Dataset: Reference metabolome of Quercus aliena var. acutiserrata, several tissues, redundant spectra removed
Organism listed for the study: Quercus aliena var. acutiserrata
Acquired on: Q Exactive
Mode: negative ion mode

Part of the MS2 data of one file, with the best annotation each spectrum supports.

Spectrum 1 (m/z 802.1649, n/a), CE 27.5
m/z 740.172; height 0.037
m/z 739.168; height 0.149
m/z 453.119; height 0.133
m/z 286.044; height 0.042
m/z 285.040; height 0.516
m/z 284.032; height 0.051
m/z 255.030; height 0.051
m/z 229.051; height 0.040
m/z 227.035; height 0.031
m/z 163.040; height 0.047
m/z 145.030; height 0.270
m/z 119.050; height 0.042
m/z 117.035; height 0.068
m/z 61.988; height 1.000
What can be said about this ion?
Unassigned.

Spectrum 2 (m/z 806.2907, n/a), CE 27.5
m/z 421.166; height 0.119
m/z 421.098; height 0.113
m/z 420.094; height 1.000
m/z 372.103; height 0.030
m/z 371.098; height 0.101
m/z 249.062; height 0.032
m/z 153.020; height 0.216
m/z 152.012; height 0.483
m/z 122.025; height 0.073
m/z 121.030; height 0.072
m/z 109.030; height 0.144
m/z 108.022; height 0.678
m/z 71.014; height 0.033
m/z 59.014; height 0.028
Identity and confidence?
No confident match or formula.

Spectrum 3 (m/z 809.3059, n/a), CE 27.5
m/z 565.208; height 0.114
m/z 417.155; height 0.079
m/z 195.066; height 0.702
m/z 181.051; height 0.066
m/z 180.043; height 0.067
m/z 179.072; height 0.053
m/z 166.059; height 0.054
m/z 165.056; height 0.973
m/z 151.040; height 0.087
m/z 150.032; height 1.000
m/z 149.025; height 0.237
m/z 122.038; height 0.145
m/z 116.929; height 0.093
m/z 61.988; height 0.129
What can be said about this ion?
The ion is C42H49O16-. Confidence 0.98.
Peak assignments: 122.038 = C7H6O2-• | 149.025 = C8H5O3- | 150.032 = C8H6O3-• | 151.040 = C8H7O3- | 165.056 = C9H9O3- | 179.072 = C10H11O3- | 181.051 = C9H9O4- | 195.066 = C10H11O4- | 417.155 = C22H25O8- | 565.208 = C31H33O10-

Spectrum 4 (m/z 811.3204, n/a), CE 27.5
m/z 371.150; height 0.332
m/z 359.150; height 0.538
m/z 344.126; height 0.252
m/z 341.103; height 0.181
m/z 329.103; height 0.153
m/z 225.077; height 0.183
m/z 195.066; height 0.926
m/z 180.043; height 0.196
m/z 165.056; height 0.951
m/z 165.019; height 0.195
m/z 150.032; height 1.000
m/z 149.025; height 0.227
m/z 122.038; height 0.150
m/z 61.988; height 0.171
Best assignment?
The ion is C42H51O16-. Confidence 0.93.
Peak assignments: 122.038 = C7H6O2-• | 149.025 = C8H5O3- | 150.032 = C8H6O3-• | 165.019 = C8H5O4- | 165.056 = C9H9O3- | 180.043 = C9H8O4-• | 195.066 = C10H11O4- | 225.077 = C11H13O5- | 329.103 = C18H17O6- | 341.103 = C19H17O6- | 344.126 = C19H20O6-• | 359.150 = C20H23O6- | 371.150 = C21H23O6-

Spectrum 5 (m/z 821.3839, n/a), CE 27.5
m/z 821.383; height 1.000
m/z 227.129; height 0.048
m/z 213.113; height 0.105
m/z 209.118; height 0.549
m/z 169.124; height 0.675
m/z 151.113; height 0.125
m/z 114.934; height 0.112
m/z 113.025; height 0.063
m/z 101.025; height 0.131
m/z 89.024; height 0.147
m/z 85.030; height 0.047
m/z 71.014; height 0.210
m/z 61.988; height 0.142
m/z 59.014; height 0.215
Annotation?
The ion is C38H61O19-. Confidence 0.93.
Peak assignments: 59.014 = C2H3O2- | 71.014 = C3H3O2- | 85.030 = C4H5O2- | 89.024 = C3H5O3- | 101.025 = C4H5O3- | 113.025 = C5H5O3- | 151.113 = C10H15O- | 169.124 = C10H17O2- | 209.118 = C12H17O3- | 213.113 = C11H17O4- | 227.129 = C12H19O4- | 821.383 = C38H61O19- (precursor)

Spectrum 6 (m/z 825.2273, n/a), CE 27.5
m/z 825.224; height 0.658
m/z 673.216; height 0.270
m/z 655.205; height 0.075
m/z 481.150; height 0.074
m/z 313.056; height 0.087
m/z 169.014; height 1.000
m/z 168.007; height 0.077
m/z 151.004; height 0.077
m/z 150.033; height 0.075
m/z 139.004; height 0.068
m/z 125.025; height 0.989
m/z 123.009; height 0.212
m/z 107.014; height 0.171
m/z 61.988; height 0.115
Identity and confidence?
The ion is C40H41O19-. Confidence 0.96.
Peak assignments: 125.025 = C6H5O3- | 169.014 = C7H5O5- | 313.056 = C13H13O9- | 481.150 = C26H25O9- | 655.205 = C33H35O14- (loss of C7H6O5) | 673.216 = C33H37O15- (loss of C7H4O4) | 825.224 = C40H41O19- (precursor)

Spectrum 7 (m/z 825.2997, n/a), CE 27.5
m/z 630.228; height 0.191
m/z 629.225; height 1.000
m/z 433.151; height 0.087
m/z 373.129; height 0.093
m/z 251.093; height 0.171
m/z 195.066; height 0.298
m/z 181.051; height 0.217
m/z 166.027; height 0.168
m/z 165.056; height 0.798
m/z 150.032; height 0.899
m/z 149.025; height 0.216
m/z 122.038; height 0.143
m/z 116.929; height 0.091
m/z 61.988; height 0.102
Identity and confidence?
The ion is C42H49O17-. Confidence 0.98.
Peak assignments: 122.038 = C7H6O2-• | 149.025 = C8H5O3- | 150.032 = C8H6O3-• | 165.056 = C9H9O3- | 166.027 = C8H6O4-• | 181.051 = C9H9O4- | 195.066 = C10H11O4- | 251.093 = C13H15O5- | 373.129 = C20H21O7- | 433.151 = C22H25O9- | 629.225 = C32H37O13- (loss of C10H12O4)

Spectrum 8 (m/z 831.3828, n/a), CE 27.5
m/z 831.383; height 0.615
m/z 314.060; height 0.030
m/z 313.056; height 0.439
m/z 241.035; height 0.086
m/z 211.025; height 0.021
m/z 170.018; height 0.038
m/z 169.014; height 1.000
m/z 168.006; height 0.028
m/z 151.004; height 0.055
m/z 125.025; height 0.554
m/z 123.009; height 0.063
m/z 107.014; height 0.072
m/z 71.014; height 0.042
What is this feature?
[M-H]- of C43H60O16; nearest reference OC1C(O)C(CO)OC(OC(=O)C23CCC(C)(C)C(O)C2C2=CCC4C5(C)CC(O)C(OC(=O)c6cc(O)c(O)c(O)c6)C(C)(C(=O)O)C5CCC4(C)C2(C)CC3)C1O, or a close isomer.
Peak assignments: 125.025 = C6H5O3- | 169.014 = C7H5O5- | 831.383 = C43H59O16- (precursor)

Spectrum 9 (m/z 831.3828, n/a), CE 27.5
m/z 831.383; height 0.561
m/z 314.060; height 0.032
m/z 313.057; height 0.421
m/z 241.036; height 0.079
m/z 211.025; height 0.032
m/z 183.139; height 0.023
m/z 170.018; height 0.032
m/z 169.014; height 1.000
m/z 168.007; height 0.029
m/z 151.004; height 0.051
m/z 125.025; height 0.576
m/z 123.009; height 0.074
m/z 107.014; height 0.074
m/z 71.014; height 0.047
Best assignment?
[M-H]- of C43H60O16; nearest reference CC1(C)CCC2(C(=O)OC3OC(CO)C(O)C(O)C3O)CCC3(C)C(=CCC4C5(C)CC(O)C(OC(=O)c6cc(O)c(O)c(O)c6)C(C)(C(=O)O)C5CCC43C)C2C1O, or a close isomer.
Peak assignments: 125.025 = C6H5O3- | 169.014 = C7H5O5- | 831.383 = C43H59O16- (precursor)

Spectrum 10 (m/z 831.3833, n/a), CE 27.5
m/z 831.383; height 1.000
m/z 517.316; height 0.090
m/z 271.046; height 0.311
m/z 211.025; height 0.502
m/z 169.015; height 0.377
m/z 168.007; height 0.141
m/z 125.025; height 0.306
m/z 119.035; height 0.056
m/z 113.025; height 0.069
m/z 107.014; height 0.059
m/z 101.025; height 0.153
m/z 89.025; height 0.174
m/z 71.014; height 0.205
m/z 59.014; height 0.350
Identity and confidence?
[M-H]- of C43H60O16; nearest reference CC1(C)CCC2(C(=O)O)CCC3(C)C(=CCC4C5(C)CC(O)C(OC6OC(COC(=O)c7cc(O)c(O)c(O)c7)C(O)C(O)C6O)C(C)(C(=O)O)C5CCC43C)C2C1O, or a close isomer.
Peak assignments: 59.014 = C2H3O2- | 89.025 = C3H5O3- | 101.025 = C4H5O3- | 125.025 = C6H5O3- | 168.007 = C7H4O5-• | 169.015 = C7H5O5- | 211.025 = C9H7O6- | 271.046 = C11H11O8- | 517.316 = C30H45O7- | 831.383 = C43H59O16- (precursor)

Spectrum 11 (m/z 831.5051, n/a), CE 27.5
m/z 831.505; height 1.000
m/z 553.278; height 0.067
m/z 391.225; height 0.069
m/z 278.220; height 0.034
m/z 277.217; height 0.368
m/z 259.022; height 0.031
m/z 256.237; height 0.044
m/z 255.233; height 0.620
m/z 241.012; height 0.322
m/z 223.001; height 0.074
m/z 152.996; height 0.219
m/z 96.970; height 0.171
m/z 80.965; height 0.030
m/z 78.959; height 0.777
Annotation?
Lipid: PI 16:0_18:3 (C43H77O13P, [M-H]-).
Peak assignments: 78.959 = O3P- | 96.970 = H2O4P- | 152.996 = C3H6O5P- | 223.001 = C6H8O7P- | 241.012 = C6H10O8P- | 255.233 = C16H31O2- | 277.217 = C18H29O2- | 391.225 = C19H36O6P- | 553.278 = C25H46O11P- | 831.505 = C43H76O13P- (precursor)

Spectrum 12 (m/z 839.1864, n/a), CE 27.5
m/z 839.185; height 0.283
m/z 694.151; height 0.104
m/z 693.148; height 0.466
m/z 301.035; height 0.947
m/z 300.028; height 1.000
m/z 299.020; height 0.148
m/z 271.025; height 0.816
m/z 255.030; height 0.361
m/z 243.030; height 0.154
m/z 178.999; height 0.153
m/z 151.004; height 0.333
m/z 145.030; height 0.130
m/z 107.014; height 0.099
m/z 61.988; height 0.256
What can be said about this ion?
No confident match or formula.

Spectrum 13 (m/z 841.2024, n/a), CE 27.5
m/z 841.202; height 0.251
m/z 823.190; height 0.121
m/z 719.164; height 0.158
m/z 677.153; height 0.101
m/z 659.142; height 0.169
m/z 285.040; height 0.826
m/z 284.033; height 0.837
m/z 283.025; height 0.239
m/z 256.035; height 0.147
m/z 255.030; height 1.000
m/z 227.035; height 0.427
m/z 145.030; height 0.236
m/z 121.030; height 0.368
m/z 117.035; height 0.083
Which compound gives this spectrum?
Ion formula probably C36H41O23-. Confidence 0.50.
Peak assignments: 117.035 = C8H5O- | 121.030 = C7H5O2- | 145.030 = C9H5O2- | 227.035 = C13H7O4- | 284.033 = C15H8O6-• | 285.040 = C15H9O6- | 659.142 = C34H27O14- (loss of C2H14O9) | 677.153 = C34H29O15- (loss of C2H12O8) | 841.202 = C36H41O23- (precursor)

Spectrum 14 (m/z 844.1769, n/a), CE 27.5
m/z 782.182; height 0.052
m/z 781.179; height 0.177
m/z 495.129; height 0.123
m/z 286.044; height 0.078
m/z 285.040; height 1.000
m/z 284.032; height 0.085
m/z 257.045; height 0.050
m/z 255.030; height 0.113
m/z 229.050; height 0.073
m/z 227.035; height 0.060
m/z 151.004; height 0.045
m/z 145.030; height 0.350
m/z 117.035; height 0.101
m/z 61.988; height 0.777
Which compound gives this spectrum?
Unassigned.

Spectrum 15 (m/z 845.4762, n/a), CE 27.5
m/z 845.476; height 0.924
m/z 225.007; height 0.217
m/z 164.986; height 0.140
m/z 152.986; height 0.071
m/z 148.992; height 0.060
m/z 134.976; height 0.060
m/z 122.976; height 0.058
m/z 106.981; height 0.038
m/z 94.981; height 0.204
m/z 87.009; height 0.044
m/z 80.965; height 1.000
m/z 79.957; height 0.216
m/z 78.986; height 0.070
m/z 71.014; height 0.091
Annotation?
Not annotated.

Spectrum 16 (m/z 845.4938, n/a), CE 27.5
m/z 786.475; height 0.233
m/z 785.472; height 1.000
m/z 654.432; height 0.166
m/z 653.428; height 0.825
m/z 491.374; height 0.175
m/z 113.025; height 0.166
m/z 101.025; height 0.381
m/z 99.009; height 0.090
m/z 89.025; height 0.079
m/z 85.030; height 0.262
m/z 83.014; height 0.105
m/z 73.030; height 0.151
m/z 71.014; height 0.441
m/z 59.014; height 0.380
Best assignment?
Ion C43H73O16-, likely [M+CH3COO]- of C41H70O14; structure open. Confidence 0.93.
Peak assignments: 59.014 = C2H3O2- | 71.014 = C3H3O2- | 73.030 = C3H5O2- | 83.014 = C4H3O2- | 85.030 = C4H5O2- | 89.025 = C3H5O3- | 99.009 = C4H3O3- | 101.025 = C4H5O3- | 113.025 = C5H5O3- | 491.374 = C30H51O5- | 653.428 = C36H61O10- (loss of C7H12O6) | 785.472 = C41H69O14- (loss of C2H4O2)

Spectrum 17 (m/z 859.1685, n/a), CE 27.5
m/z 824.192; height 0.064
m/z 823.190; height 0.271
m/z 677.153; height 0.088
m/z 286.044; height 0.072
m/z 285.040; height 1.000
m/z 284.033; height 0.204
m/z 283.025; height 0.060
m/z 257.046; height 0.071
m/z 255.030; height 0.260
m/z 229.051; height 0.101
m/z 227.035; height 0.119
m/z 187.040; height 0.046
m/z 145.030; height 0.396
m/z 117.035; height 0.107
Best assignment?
Ion C42H35O20-, likely [M-H]- of C42H36O20; structure open. Likely class: Flavonoids. Confidence 0.94.
Peak assignments: 117.035 = C8H5O- | 145.030 = C9H5O2- | 187.040 = C11H7O3- | 227.035 = C13H7O4- | 229.051 = C13H9O4- | 257.046 = C14H9O5- | 284.033 = C15H8O6-• | 285.040 = C15H9O6- | 677.153 = C34H29O15- (loss of C8H6O5)

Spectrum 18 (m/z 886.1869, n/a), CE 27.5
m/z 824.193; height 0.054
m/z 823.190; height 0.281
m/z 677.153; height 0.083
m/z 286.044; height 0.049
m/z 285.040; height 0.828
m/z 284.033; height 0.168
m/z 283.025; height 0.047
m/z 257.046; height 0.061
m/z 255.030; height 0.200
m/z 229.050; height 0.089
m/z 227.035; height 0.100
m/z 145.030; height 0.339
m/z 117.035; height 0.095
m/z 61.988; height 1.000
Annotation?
Not annotated.

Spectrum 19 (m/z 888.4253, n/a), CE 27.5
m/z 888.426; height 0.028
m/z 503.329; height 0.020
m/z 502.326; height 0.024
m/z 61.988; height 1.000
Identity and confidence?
Unknown.

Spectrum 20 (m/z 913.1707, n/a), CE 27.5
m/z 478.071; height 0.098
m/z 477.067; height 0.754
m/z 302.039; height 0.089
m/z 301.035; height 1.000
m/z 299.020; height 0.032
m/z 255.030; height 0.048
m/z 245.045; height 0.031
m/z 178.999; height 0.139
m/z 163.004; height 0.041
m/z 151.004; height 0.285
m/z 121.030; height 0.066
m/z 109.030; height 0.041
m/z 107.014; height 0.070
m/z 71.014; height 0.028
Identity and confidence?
Not annotated.
